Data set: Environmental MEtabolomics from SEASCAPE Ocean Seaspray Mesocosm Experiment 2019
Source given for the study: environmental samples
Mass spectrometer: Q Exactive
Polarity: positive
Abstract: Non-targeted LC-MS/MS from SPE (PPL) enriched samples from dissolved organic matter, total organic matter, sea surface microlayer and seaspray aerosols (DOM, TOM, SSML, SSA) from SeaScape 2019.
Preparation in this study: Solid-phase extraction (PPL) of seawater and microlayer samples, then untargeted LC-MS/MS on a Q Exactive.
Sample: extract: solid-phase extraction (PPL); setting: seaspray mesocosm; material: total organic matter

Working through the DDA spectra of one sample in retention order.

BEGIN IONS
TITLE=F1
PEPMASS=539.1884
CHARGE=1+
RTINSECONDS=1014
441.1161 72 C21H22NaO9+
424.1092 241
423.1053 999 C21H20NaO8+
423.0590 60
391.0580 32
374.1716 40
373.1623 134 C19H26NaO6+
351.1795 83 C19H27O6+
305.1004 72
258.0837 45
257.0786 272 C13H14NaO4+
235.0969 122 C13H15O4+
184.0748 58
171.0054 184
149.0235 113 C8H5O3+
139.0730 121 C6H12NaO2+
104.1068 113
69.0700 32
END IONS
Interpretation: Ion C27H32NaO10+, likely [M+Na]+ of C27H32O10; structure open. Class: Benzene and substituted derivatives.

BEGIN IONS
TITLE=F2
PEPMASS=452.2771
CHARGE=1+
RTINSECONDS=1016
311.2582 999 C19H35O3+
280.2632 50 C18H34NO+
237.2215 47 C16H29O+
219.2106 43 C16H27+
149.1326 60 C11H17+
137.1326 36
135.1168 105 C10H15+
123.1169 41 C9H15+
121.1011 111 C9H13+
111.1167 40 C8H15+
109.1010 52 C8H13+
107.0853 38
97.1010 88 C7H13+
95.0854 102 C7H11+
93.0697 40
83.0854 103 C6H11+
81.0697 91 C6H9+
69.0697 75 C5H9+
END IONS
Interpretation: Level 3: LPE 16:1 | C21H42NO7P | [M+H]+.

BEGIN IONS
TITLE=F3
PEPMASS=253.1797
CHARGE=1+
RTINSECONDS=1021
253.1803 22 C15H25O3+ precursor
197.1172 999 C11H17O3+
179.1067 214 C11H15O2+
151.1118 22
141.0546 602 C7H9O3+
123.0440 56 C7H7O2+
99.0440 24
97.0282 46 C5H5O2+
57.0697 40 C4H9+
END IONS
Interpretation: Ion C15H25O3+, likely [M+H]+ of C15H24O3; structure open.
Structure candidates for C15H24O3 [M+H]+, most likely first: 5,7-ditert-butyl-8-oxabicyclo[3.2.1]octane-3,6-dione, CC(C)(C)C1C(=O)C2(C(C)(C)C)CC(=O)CC1O2 (0.09) | CC(C)(C)CC(=O)C=CC=CC(=O)OC(C)(C)C (in silico) (0.04) | other (0.87)

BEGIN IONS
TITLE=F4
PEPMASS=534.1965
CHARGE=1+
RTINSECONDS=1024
499.1768 39
415.1396 246 C22H23O8+
401.1287 88
383.1171 76
351.1480 60
283.0824 116
235.0960 295 C13H15O4+
234.1434 39
217.0861 185 C13H13O3+
207.0646 112 C11H11O4+
193.0499 75 C10H9O4+
163.0386 339 C9H7O3+
155.0702 70 C8H11O3+
149.0231 999 C8H5O3+
125.9427 39
117.0543 504 C5H9O3+
69.0696 82 C5H9+
69.0332 267 C4H5O+
END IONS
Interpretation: Ion C26H32NO11+, likely [M+NH4]+ of C26H28O11; structure open.

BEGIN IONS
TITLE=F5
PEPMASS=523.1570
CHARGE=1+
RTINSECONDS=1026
523.1577 999 C26H28NaO10+ precursor
424.1158 14
423.1051 118 C21H20NaO8+
391.0562 26
289.0679 22 C13H14NaO6+
258.0831 12
257.0786 144 C13H14NaO4+
243.0383 11
236.1503 65
235.0968 46 C13H15O4+
171.0056 106
166.8206 11
164.0468 12
149.0231 75 C8H5O3+
144.1017 28
100.1121 11
69.0699 13 C5H9+
60.0221 11
END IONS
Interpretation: Ion C26H28NaO10+, likely [M+Na]+ of C26H28O10; structure open.

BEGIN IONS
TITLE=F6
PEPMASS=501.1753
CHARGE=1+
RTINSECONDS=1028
401.1228 94 C21H21O8+
383.1121 79 C21H19O7+
341.0658 49 C18H13O7+
335.1486 27
267.0864 42 C13H15O6+
253.1078 20
249.0755 66 C13H13O5+
235.0963 146 C13H15O4+
217.0856 108 C13H13O3+
203.0701 32
193.0490 24
189.0546 42 C11H9O3+
149.0232 999 C8H5O3+
69.0696 56 C5H9+
END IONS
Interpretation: The ion is C26H29O10+.

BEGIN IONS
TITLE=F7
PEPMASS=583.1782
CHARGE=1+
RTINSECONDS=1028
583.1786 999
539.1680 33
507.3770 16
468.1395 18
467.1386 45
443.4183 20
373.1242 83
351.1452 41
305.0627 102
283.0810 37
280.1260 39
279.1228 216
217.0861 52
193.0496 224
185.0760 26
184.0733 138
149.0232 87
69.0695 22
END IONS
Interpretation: No annotation.

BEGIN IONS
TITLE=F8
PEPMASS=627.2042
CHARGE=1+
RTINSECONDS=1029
569.1788 69
511.1699 138
489.1978 61 C22H33O12+
445.0016 64 C17H10NaO13+
403.1357 451 C19H24NaO8+
373.1308 90
351.1489 102
333.7800 88
323.1508 196
305.0633 999 C13H14NaO7+
266.2968 61
255.0870 141 C12H15O6+
217.0872 153
193.0499 155 C10H9O4+
149.0228 400 C8H5O3+
135.1171 108 C10H15+
100.9951 76
69.0697 98 C5H9+
END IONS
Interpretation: Ion C30H36NaO13+, likely [M+Na]+ of C30H36O13; structure open. Class: Carboxylic acids and derivatives.

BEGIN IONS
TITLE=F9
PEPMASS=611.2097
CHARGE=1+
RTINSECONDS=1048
593.2176 62
554.2078 304
553.2045 999 C28H34NaO10+
553.1351 85
526.1392 153
525.1371 569 C25H26NaO11+
509.1892 59
467.1312 97 C23H24NaO9+
359.1104 157 C17H20NaO7+
337.1277 68 C17H21O7+
321.1700 377 C18H25O5+
291.0475 175 C12H12NaO7+
257.0789 58 C13H14NaO4+
253.1070 174 C13H17O5+
217.0857 132 C13H13O3+
184.0732 91
167.0335 62 C8H7O4+
149.0234 133 C8H5O3+
END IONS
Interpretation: Ion C30H36NaO12+, likely [M+Na]+ of C30H36O12; structure open.

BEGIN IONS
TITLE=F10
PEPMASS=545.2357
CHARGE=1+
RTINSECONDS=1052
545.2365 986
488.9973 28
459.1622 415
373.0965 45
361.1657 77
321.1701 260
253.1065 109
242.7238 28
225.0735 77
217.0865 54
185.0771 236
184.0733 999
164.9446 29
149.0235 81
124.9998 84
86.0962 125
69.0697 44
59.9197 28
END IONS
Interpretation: No confident match or formula.

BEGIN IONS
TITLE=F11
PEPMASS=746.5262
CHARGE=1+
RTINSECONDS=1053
184.0735 63
174.9143 20
131.0703 999 C6H11O3+
117.0909 90 C6H13O2+
103.0749 114 C5H11O2+
59.0490 462 C3H7O+
END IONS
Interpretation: Ion C36H76NO14+, likely [M+NH4]+ of C36H72O14; structure open. Class: Organooxygen compounds.
Structure candidates for C36H72O14 [M+NH4]+, most likely first: CC(O)COC(C)COC(C)COC(C)COC(C)COC(C)COC(C)COC(C)COC(C)COC(C)COC(C)COCCC(=O)O (0.16) | other (0.84)

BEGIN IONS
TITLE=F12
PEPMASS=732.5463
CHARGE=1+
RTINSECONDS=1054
674.6282 27
306.7825 30
279.1241 28
265.8335 27
261.1334 39
242.9266 32
207.0641 54 C11H11O4+
184.0739 120
175.1340 72
150.0271 47
149.0234 71 C8H5O3+
135.1016 32
117.0908 570 C6H13O2+
115.0755 85 C6H11O2+
104.1066 46
87.0438 28
59.0489 999 C3H7O+
57.0331 51 C3H5O+
END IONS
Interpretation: Best structure, with high confidence: PPG (12), CC(O)COC(C)COC(C)COC(C)COC(C)COC(C)COC(C)COC(C)COC(C)COC(C)COC(C)COC(C)CO (C36H74O13, [M+NH4]+). Class: Organooxygen compounds.
Structure candidates for C36H74O13 [M+NH4]+, most likely first: PPG (12), CC(O)COC(C)COC(C)COC(C)COC(C)COC(C)COC(C)COC(C)COC(C)COC(C)COC(C)COC(C)CO (0.91) | other (0.09)

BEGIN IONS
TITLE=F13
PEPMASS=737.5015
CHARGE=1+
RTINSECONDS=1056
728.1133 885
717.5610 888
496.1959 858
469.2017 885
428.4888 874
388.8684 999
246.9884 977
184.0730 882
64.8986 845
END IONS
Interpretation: No confident match or formula.

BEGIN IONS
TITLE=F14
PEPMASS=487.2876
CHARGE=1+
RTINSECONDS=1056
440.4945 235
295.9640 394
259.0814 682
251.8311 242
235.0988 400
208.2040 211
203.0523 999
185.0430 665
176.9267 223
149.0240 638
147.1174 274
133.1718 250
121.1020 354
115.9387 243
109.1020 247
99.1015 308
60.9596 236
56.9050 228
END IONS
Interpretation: Unassigned.

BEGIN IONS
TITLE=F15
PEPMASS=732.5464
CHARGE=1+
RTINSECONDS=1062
573.8641 25
563.5965 30
359.8564 25
326.7063 37
289.1353 31
273.0624 25
224.0337 26
184.0736 93
175.1335 45 C9H19O3+
149.0235 44 C8H5O3+
124.0881 25
117.0909 492 C6H13O2+
115.0758 110 C6H11O2+
104.1074 79
99.0803 43 C6H11O+
87.0441 49 C4H7O2+
59.0490 999 C3H7O+
57.0332 94 C3H5O+
END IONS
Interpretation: Best structure, with high confidence: PPG (12), CC(O)COC(C)COC(C)COC(C)COC(C)COC(C)COC(C)COC(C)COC(C)COC(C)COC(C)COC(C)CO (C36H74O13, [M+NH4]+). Class: Organooxygen compounds.
Structure candidates for C36H74O13 [M+NH4]+, most likely first: PPG (12), CC(O)COC(C)COC(C)COC(C)COC(C)COC(C)COC(C)COC(C)COC(C)COC(C)COC(C)COC(C)CO (0.92) | other (0.08)

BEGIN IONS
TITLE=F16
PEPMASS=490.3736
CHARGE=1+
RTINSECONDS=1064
490.3738 284 C26H52NO7+ precursor
132.1018 249 C6H14NO2+
105.1100 59
104.1068 999 C5H14NO+
86.0962 31
END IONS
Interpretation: The ion is C26H52NO7+.

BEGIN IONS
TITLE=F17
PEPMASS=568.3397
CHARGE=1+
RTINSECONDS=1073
372.4079 42
184.0733 999 C5H15NO4P+
125.0004 181 C2H6O4P+
104.1068 721 C5H14NO+
86.0963 257 C5H12N+
80.9758 43
END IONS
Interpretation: Lipid: LPC 22:6 (C30H50NO7P, [M+H]+). The chain is known only by its carbons and double bonds.

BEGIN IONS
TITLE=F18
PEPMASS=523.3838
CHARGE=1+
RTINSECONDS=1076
487.3278 229
456.9057 59
358.2214 57
274.1878 81
184.0724 54
157.1221 293 C9H17O2+
156.9231 214
136.1668 55
117.0915 117 C6H13O2+
115.0753 523 C6H11O2+
113.9617 55
110.1342 53
99.0802 378 C6H11O+
97.0650 178 C6H9O+
81.0696 235 C6H9+
69.0702 54 C5H9+
59.0490 605 C3H7O+
57.0333 999 C3H5O+
END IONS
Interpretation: Ion C27H55O9+, likely [M+H]+ of C27H54O9; structure open. Class: Organooxygen compounds.
Structure candidates, most likely first: PPG (9), CC(O)COC(C)COC(C)COC(C)COC(C)COC(C)COC(C)COC(C)COC(C)CO as [M+H-H2O]+ (0.16) | C=CCOCC(C)OCC(C)OCC(C)OCC(C)OCC(C)OCC(C)OCC(C)OCC(C)O as [M+H]+ (in silico) (0.14) | C=CCOC(C)COC(C)COC(C)COC(C)COC(C)COC(C)COC(C)COC(C)CO as [M+H]+ (in silico) (0.03) | other (0.67)

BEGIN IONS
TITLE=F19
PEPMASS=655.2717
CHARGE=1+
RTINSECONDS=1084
560.1158 51
539.1898 414 C27H32NaO10+
403.1735 999 C20H28NaO7+
373.1690 111 C14H29O11+
305.0995 791 C14H18NaO6+
256.9142 42
251.0499 44
217.0876 95
210.8863 42
193.0497 81 C10H9O4+
189.0548 86 C11H9O3+
184.0741 107
166.1333 45
149.0231 375 C8H5O3+
END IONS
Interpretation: Ion C33H44NaO12+, likely [M+Na]+ of C33H44O12; structure open.

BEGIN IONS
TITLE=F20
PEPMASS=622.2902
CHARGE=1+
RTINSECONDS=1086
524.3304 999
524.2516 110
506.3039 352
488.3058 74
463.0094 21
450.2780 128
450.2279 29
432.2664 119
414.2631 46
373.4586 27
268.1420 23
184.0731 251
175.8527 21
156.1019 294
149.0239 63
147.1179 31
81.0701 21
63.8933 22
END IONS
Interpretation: No annotation.

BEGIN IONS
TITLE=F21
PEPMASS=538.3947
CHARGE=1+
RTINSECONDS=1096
456.5015 31
350.1713 49
209.1466 77
184.0741 53
157.1222 739 C9H17O2+
117.0914 42 C6H13O2+
115.0752 999 C6H11O2+
101.0964 69 C6H13O+
99.0802 393 C6H11O+
97.0646 280 C6H9O+
87.0808 59 C5H11O+
87.0445 60 C4H7O2+
81.0696 223 C6H9+
76.9066 33
75.0441 101 C3H7O2+
69.0703 65 C5H9+
59.0489 147 C3H7O+
57.0333 997 C3H5O+
END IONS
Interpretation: Ion C27H56NO9+, likely [M+NH4]+ of C27H52O9; structure open. Class: Organooxygen compounds.

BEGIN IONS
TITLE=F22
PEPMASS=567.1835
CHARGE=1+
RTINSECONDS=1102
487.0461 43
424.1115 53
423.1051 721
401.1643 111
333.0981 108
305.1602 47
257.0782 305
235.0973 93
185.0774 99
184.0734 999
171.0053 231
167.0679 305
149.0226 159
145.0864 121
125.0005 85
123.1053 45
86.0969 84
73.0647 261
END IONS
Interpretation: Not annotated.

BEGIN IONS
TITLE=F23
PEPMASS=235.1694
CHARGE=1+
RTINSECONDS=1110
235.1696 999 C15H23O2+ precursor
180.1103 17
179.1070 233 C11H15O2+ (piece *c1cc(C=O)cc(C(C)(C)C)c1O)
123.0443 7
57.0698 27 C4H9+ (piece *C(C)(C)C)
END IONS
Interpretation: Best structure, with high confidence: 3,5-Ditert-butyl-4-hydroxybenzaldehyde, CC(C)(C)c1cc(C=O)cc(C(C)(C)C)c1O (C15H22O2, [M+H]+).
Structure candidates for C15H22O2 [M+H]+, most likely first: 3,5-Ditert-butyl-4-hydroxybenzaldehyde, CC(C)(C)c1cc(C=O)cc(C(C)(C)C)c1O (0.91) | 3,5-Di-tert-butylsalicylaldehyde, CC(C)(C)c1cc(C=O)c(O)c(C(C)(C)C)c1 (0.05) | other (0.04)

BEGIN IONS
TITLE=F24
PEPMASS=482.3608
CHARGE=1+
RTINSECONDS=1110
185.0770 25
184.0734 443 C5H15NO4P+
124.9998 98 C2H6O4P+
105.1100 66
104.1068 999 C5H14NO+
86.0962 114 C5H12N+
60.0806 22 C3H10N+
END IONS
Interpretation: C24H52NO6P, seen as [M+H]+: LPC O-16:0. The spectrum gives chain length, not branching or attachment site. Belongs to ether lysophosphatidylcholine.

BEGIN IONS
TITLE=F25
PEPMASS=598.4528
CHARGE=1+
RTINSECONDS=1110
582.7974 53
361.3611 52
340.3678 52
292.3454 49
250.2074 54
249.7955 52
237.2719 56
197.9444 49
157.1225 853 C9H17O2+
117.0907 194 C6H13O2+
115.0753 716 C6H11O2+
99.0804 448 C6H11O+
97.0646 149 C6H9O+
82.0219 49
81.0698 197 C6H9+
79.0542 51 C6H7+
59.0490 395 C3H7O+
57.0333 999 C3H5O+
END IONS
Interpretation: Ion C30H64NO10+, likely [M+NH4]+ of C30H60O10; structure open. Class: Organooxygen compounds.
Structure candidates for C30H60O10 [M+NH4]+, most likely first: C=CCOCC(C)OCC(C)OCC(C)OCC(C)OCC(C)OCC(C)OCC(C)OCC(C)OCC(C)O (in silico) (0.18) | C=CCOC(C)COC(C)COC(C)COC(C)COC(C)COC(C)COC(C)COC(C)COC(C)CO (in silico) (0.05) | other (0.77)

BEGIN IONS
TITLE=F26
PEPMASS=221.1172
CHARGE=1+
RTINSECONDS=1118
221.1176 724 C13H17O3+ precursor
203.1071 82 C13H15O2+
193.1226 65 C12H17O2+
180.1104 29
179.1070 999 C11H15O2+
175.1121 50 C12H15O+
165.0549 873 C9H9O3+
161.0965 59 C11H13O+
137.0600 100 C8H9O2+
57.0698 43 C4H9+
END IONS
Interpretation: The ion is C13H17O3+.

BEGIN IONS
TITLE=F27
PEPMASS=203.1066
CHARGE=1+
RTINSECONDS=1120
203.1069 999 C13H15O2+ precursor
175.1120 184 C12H15O+
161.0964 934 C11H13O+
133.1012 19
END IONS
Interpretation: The ion is C13H15O2+.

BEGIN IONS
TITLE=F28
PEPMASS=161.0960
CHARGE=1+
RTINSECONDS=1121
161.0960 999 C11H13O+ precursor
146.0726 50 C10H10O+•
145.0646 5
143.0856 9 C11H11+
133.1011 154 C10H13+
133.0650 20 C9H9O+
131.0855 17 C10H11+
128.0620 9
121.0645 14 C8H9O+
119.0855 11 C9H11+
118.0769 6
117.0693 8 C9H9+
105.0697 116 C8H9+
93.0696 10 C7H9+
91.0539 20 C7H7+
END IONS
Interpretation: The ion is C11H13O+.

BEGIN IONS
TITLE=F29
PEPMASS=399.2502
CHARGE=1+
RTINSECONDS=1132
299.1604 55
243.1001 32
200.0765 76
199.0730 999 C6H16O5P+
143.0104 703 C2H8O5P+
142.1230 53
124.9997 299 C2H6O4P+
116.9945 79
102.0994 67
101.0959 817 C6H13O+
98.9840 672 H4O4P+
89.0597 30 C4H9O2+
84.0887 42
83.0853 641 C6H11+
59.0489 80 C3H7O+
58.0731 49
57.0697 802 C4H9+
55.0540 288 C4H7+
END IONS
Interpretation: Neutral formula C18H39O7P ([M+H]+); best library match Tri(butoxyethyl)phosphate, SMILES CCCCOCCOP(=O)(OCCOCCCC)OCCOCCCC. (Organic acids and derivatives > Organic phosphoric acids and derivatives)
